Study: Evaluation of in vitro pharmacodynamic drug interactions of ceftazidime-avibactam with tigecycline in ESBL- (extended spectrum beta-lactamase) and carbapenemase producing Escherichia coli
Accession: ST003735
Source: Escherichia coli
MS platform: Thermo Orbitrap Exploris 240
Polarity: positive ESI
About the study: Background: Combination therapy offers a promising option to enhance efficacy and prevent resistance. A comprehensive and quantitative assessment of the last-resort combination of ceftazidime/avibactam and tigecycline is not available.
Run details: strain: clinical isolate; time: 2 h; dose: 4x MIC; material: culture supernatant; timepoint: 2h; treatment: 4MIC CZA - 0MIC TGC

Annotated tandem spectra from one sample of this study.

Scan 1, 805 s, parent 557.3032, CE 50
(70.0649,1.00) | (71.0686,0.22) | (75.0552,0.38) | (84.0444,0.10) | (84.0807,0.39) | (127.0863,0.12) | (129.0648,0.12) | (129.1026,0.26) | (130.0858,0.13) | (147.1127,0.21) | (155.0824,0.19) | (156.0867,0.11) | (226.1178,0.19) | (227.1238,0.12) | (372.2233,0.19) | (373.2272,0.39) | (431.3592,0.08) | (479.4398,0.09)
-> Ion C23H41N8O8+, likely [M+H]+ of C23H40N8O8; structure open.
Assigned peaks: 70.0649: C4H8N+; 75.0552: C2H7N2O+; 84.0444: C4H6NO+; 84.0807: C5H10N+; 127.0863: C6H11N2O+; 129.0648: C5H9N2O2+; 129.1026: C6H13N2O+; 130.0858: C6H12NO2+; 147.1127: C6H15N2O2+; 226.1178: C10H16N3O3+; 372.2233: C16H30N5O5+ (loss of C7H11N3O3)

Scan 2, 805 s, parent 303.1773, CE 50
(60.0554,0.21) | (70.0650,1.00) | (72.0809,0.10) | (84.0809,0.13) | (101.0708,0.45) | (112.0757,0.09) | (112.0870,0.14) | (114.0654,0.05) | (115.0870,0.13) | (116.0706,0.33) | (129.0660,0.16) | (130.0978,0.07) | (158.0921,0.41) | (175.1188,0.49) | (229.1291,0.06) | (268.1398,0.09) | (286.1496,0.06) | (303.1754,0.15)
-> The ion is C11H23N6O4+. Likely class: Polypeptides.
Assigned peaks: 70.0650: C4H8N+; 72.0809: C4H10N+; 84.0809: C5H10N+; 101.0708: C4H9N2O+; 112.0757: C6H10NO+ (loss of C5H13N5O3); 112.0870: C5H10N3+ (loss of C6H13N3O4); 114.0654: C4H8N3O+ (loss of C7H15N3O3); 115.0870: C5H11N2O+ (loss of C6H12N4O3); 116.0706: C5H10NO2+ (loss of C6H13N5O2); 129.0660: C5H9N2O2+ (loss of C6H14N4O2); 130.0978: C5H12N3O+ (loss of C6H11N3O3); 158.0921: C6H12N3O2+ (loss of C5H11N3O2); 175.1188: C6H15N4O2+ (loss of C5H8N2O2); 229.1291: C9H17N4O3+ (loss of C2H6N2O); 268.1398: C11H18N5O3+ (loss of H2O + NH3); 303.1754: precursor

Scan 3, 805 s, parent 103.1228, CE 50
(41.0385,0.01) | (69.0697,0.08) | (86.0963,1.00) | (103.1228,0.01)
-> Cadaverine, NCCCCCN; C5H14N2, [M+H]+. No standard was run. Likely class: Organonitrogen compounds.
Possible structures for C5H14N2 [M+H]+ (probability): Cadaverine, NCCCCCN (0.91); not listed (0.09)
Assigned peaks: 86.0963: C5H12N+ (loss of NH3); 103.1228: precursor
